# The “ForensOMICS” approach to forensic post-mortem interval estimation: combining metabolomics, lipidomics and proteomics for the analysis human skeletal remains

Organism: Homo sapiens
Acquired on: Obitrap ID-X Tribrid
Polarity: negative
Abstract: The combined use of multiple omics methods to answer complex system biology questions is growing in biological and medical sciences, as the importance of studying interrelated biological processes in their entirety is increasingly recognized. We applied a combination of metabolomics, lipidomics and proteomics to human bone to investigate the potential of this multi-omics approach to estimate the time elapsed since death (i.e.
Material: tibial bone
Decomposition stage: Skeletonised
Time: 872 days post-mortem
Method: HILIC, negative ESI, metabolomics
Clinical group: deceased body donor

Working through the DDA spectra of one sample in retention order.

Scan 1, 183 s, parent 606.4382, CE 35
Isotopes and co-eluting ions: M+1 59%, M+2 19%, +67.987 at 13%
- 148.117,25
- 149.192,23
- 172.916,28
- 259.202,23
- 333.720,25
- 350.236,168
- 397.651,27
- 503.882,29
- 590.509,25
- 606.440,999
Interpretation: Unknown.

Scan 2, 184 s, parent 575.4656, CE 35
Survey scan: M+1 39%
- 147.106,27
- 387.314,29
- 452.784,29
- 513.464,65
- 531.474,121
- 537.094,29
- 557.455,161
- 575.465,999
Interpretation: Main product ions: 557.455 C36H61O4-, 531.474 C35H63O3-, 513.464 C35H61O2-. Likely formula C36H64O5 ([M-H]-, ion C36H63O5-). (p = 0.96)

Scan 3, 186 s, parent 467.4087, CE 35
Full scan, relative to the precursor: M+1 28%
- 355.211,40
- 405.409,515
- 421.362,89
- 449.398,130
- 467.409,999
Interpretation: Likely formula C29H56O4 ([M-H]-, ion C29H55O4-). Likely class: Fatty Acyls. (p = 0.99)

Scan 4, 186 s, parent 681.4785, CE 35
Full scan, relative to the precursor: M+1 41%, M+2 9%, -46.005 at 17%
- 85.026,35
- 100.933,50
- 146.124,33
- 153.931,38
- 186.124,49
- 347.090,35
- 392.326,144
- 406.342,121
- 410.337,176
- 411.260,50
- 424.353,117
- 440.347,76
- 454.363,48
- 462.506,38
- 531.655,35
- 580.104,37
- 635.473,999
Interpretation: Fragment formulas: 635.473 C35H63N4O6-, 410.337 C23H44N3O3-, 406.342 C24H44N3O2-, 392.326 C23H42N3O2-. Ion formula C36H65N4O8-; adduct and structure open. (p = 0.98)

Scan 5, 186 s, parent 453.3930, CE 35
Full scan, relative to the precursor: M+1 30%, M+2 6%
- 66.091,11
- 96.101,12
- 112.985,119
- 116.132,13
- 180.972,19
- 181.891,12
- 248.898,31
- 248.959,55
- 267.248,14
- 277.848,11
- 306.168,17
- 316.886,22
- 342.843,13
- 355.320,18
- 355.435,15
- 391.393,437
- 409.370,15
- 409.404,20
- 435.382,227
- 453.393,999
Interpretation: Fragments: 435.382 C28H51O3-, 409.404 C27H53O2-, 391.393 C27H51O-, 355.320 C22H43O3-. Likely formula C28H54O4 ([M-H]-, ion C28H53O4-). Likely class: Fatty Acyls. (p = 0.95)

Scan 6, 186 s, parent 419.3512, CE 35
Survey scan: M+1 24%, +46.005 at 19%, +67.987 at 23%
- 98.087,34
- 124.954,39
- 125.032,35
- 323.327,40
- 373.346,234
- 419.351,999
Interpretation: Ion formula C27H47O3-; adduct and structure open. (p = 0.98)

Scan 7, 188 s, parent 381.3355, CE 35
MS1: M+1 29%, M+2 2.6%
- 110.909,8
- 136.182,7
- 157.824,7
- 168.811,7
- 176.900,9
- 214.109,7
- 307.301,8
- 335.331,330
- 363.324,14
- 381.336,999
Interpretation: Peaks explained: 363.324 C24H43O2-, 335.331 C23H43O-. Ion formula C24H45O3-; adduct and structure open. (p = 0.96)

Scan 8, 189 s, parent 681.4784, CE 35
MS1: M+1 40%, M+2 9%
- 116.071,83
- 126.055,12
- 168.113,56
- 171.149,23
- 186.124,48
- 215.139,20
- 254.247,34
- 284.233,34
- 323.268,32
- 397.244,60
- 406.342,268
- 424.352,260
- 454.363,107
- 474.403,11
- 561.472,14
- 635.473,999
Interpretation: Assigned ions: 635.473 C35H63N4O6-, 454.363 C25H48N3O4-, 424.352 C24H46N3O3-, 406.342 C24H44N3O2-, 397.244 C19H33N4O5-, 116.071 C5H10NO2-. Ion formula C36H65N4O8-; adduct and structure open. (p = 0.96)

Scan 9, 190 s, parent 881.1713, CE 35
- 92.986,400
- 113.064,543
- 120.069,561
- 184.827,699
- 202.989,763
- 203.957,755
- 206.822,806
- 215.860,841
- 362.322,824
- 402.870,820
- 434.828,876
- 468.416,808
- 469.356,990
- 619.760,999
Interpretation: No confident match or formula.

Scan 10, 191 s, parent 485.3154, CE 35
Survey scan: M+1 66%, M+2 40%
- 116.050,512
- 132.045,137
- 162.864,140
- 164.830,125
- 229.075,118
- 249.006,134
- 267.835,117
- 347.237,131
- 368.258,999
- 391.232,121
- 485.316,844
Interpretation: Peaks explained: 368.258 C24H34NO2-, 132.045 C8H6NO-, 116.050 C8H6N-. Ion formula C32H41N2O2-; adduct and structure open. Likely class: Indoles and derivatives. (p = 0.97)

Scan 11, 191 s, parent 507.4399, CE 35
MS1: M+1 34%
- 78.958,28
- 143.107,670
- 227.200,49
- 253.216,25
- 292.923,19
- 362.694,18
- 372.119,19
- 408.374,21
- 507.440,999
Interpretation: Assigned ions: 227.200 C14H27O2-, 143.107 C8H15O2-. Likely formula C32H60O4 ([M-H]-, ion C32H59O4-). Likely class: Fatty Acyls. (p = 0.93).
Candidates for C32H60O4 [M-H]-, with the chance of each: 9-octanoyloxytetracos-13-enoic acid, CCCCCCCCCCC=CCCCC(CCCCCCCC(=O)O)OC(=O)CCCCCCC: 0.49; none of these: 0.51

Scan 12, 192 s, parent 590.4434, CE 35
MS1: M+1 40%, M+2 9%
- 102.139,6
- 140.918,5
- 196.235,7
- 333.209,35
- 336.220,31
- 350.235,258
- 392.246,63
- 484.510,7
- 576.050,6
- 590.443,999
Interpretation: Fragments: 392.246 C19H38NO5S-, 350.235 C17H36NO4S-, 336.220 C16H34NO4S-, 333.209 C17H33O4S-. Ion formula C32H64NO6S-; adduct and structure open. Likely class: Fatty Acyls. (p = 0.97)

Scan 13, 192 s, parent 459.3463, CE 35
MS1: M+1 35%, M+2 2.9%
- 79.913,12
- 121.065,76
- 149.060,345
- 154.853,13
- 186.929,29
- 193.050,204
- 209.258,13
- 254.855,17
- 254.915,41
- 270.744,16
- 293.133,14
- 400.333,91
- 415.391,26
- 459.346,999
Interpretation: Peaks explained: 193.050 C10H9O4-, 149.060 C9H9O2-. Likely formula C29H48O4 ([M-H]-, ion C29H47O4-). Likely class: Prenol lipids. (p = 0.93).
Candidates for C29H48O4 [M-H]-, with the chance of each: Cc1c(O)c(C)c(C(=O)O)c2c1CCC(C)(CCCC(C)CCCC(C)CCCC(C)C)O2: 0.18; Cc1c(C)c2c(c(C(=O)O)c1O)CCC(C)(CCCC(C)CCCC(C)CCCC(C)C)O2: 0.13; Cc1c(O)c(C(=O)O)c(C)c2c1CCC(C)(CCCC(C)CCCC(C)CCCC(C)C)O2 (in silico): 0.05; none of these: 0.64

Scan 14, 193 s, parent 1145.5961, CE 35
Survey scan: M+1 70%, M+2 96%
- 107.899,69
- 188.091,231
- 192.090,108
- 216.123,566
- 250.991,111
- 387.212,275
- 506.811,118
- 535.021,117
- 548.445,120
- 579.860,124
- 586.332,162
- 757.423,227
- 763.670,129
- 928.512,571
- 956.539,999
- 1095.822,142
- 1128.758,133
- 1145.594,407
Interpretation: Fragment formulas: 216.123 C10H18NO4-, 188.091 C8H14NO4-. Likely formula C54H90N6O18 ([M+Cl]-, ion C54H90ClN6O18-). (p = 0.94).
Candidates for C54H90N6O18 [M+Cl]-, with the chance of each: valinomycin, CC1OC(=O)C(C(C)C)N=C(O)C(C(C)C)OC(=O)C(C(C)C)N=C(O)C(C)OC(=O)C(C(C)C)N=C(O)C(C(C)C)OC(=O)C(C(C)C)N=C(O)C(C)OC(=O)C(C(C)C)N=C(O)C(C(C)C)OC(=O)C(C(C)C)N=C1O: 0.34; CC1NC(=O)C(C(C)C)OC(=O)C(C(C)C)NC(=O)C(C(C)C)OC(=O)C(C)NC(=O)C(C(C)C)OC(=O)C(C(C)C)NC(=O)C(C(C)C)OC(=O)C(C)NC(=O)C(C(C)C)OC(=O)C(C(C)C)NC(=O)C(C(C)C)OC1=O (in silico): 0.09; CC1OC(=O)C(C(C)C)NC(=O)C(C(C)C)NC(=O)C(C(C)C)OC(=O)C(C)OC(=O)C(C(C)C)NC(=O)C(C(C)C)OC(=O)C(C(C)C)NC(=O)C(C)OC(=O)C(C(C)C)NC(=O)C(C(C)C)OC(=O)C(C(C)C)NC1=O: 0.08; none of these: 0.49

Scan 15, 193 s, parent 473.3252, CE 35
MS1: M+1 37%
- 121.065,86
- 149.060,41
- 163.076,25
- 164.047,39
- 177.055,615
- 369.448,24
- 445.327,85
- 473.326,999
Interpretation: Fragment formulas: 177.055 C10H9O3-, 121.065 C8H9O-. Likely formula C29H46O5 ([M-H]-, ion C29H45O5-). Likely class: Prenol lipids. (p = 0.94).
Candidates for C29H46O5 [M-H]-, with the chance of each: Cc1c(C)c2c(c(C=O)c1O)CCC(C)(CCCC(C)CCCC(C)CCCC(C)C(=O)O)O2 (in silico): 0.16; Cc1c(O)c(C=O)c(C)c2c1CCC(C)(CCCC(C)CCCC(C)CCCC(C)C(=O)O)O2 (in silico): 0.04; none of these: 0.80

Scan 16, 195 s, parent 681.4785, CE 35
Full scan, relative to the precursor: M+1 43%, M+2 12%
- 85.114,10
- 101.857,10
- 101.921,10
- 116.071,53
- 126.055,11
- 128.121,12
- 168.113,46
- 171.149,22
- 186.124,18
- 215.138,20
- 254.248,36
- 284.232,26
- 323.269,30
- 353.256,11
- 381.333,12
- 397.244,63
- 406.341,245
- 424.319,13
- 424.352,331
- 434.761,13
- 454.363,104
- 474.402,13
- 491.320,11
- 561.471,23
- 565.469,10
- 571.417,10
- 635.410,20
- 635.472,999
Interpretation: Main product ions: 635.472 C35H63N4O6-, 424.352 C24H46N3O3-. Ion formula C36H65N4O8-; adduct and structure open. (p = 0.96)

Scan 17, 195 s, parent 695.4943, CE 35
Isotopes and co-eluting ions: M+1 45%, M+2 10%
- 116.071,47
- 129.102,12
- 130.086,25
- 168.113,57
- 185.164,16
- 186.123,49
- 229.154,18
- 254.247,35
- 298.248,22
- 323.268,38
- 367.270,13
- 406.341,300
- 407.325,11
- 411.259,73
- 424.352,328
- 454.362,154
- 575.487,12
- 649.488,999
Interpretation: Assigned ions: 649.488 C36H65N4O6-, 424.352 C24H46N3O3-. Ion formula C37H67N4O8-; adduct and structure open. (p = 0.90)

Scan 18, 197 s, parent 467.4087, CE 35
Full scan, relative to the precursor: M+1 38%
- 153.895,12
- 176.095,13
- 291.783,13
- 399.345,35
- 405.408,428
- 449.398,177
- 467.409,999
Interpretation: Main product ions: 449.398 C29H53O3-, 405.408 C28H53O-, 399.345 C24H47O4-. Likely formula C29H56O4 ([M-H]-, ion C29H55O4-). Likely class: Fatty Acyls. (p = 0.98).
Candidates for C29H56O4 [M-H]-, with the chance of each: nonacosanedioic acid, O=C(O)CCCCCCCCCCCCCCCCCCCCCCCCCCCC(=O)O: 0.15; 2,2-bis(8-methylnonyl)nonanedioic acid, CC(C)CCCCCCCC(CCCCCCCC(C)C)(CCCCCCC(=O)O)C(=O)O: 0.05; none of these: 0.80

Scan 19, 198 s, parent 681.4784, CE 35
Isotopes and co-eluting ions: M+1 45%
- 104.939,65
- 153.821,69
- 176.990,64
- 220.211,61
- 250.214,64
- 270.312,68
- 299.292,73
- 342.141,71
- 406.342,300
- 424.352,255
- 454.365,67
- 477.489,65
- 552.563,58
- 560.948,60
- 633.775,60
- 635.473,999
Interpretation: Main product ions: 635.473 C35H63N4O6-, 424.352 C24H46N3O3-, 406.342 C24H44N3O2-. Ion formula C36H65N4O8-; adduct and structure open. (p = 0.96)

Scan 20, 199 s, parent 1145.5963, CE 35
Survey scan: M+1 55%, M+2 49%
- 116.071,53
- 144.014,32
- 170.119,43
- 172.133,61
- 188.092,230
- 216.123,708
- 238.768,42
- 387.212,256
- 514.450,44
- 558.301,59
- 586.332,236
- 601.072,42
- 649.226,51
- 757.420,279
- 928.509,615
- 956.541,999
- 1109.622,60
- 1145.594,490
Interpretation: Peaks explained: 216.123 C10H18NO4-, 188.092 C8H14NO4-. Likely formula C54H90N6O18 ([M+Cl]-, ion C54H90ClN6O18-). (p = 0.96).
Candidates for C54H90N6O18 [M+Cl]-, with the chance of each: valinomycin, CC1OC(=O)C(C(C)C)N=C(O)C(C(C)C)OC(=O)C(C(C)C)N=C(O)C(C)OC(=O)C(C(C)C)N=C(O)C(C(C)C)OC(=O)C(C(C)C)N=C(O)C(C)OC(=O)C(C(C)C)N=C(O)C(C(C)C)OC(=O)C(C(C)C)N=C1O: 0.34; CC1NC(=O)C(C(C)C)OC(=O)C(C(C)C)NC(=O)C(C(C)C)OC(=O)C(C)NC(=O)C(C(C)C)OC(=O)C(C(C)C)NC(=O)C(C(C)C)OC(=O)C(C)NC(=O)C(C(C)C)OC(=O)C(C(C)C)NC(=O)C(C(C)C)OC1=O (in silico): 0.09; CC1OC(=O)C(C(C)C)NC(=O)C(C(C)C)NC(=O)C(C(C)C)OC(=O)C(C)OC(=O)C(C(C)C)NC(=O)C(C(C)C)OC(=O)C(C(C)C)NC(=O)C(C)OC(=O)C(C(C)C)NC(=O)C(C(C)C)OC(=O)C(C(C)C)NC1=O: 0.08; none of these: 0.49

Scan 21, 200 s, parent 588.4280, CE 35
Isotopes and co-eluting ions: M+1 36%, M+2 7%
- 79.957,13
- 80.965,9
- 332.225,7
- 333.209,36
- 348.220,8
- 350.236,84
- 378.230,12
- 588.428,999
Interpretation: Fragment formulas: 378.230 C18H36NO5S-, 350.236 C17H36NO4S-, 348.220 C17H34NO4S-, 333.209 C17H33O4S-, 332.225 C17H34NO3S-, 80.965 HO3S-. Ion formula C32H62NO6S-; adduct and structure open. (p = 0.99)

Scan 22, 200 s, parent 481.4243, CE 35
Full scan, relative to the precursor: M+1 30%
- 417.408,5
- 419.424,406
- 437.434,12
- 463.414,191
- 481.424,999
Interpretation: Main product ions: 463.414 C30H55O3-, 419.424 C29H55O-. Likely formula C30H58O4 ([M-H]-, ion C30H57O4-). Likely class: Fatty Acyls. (p = 0.98)
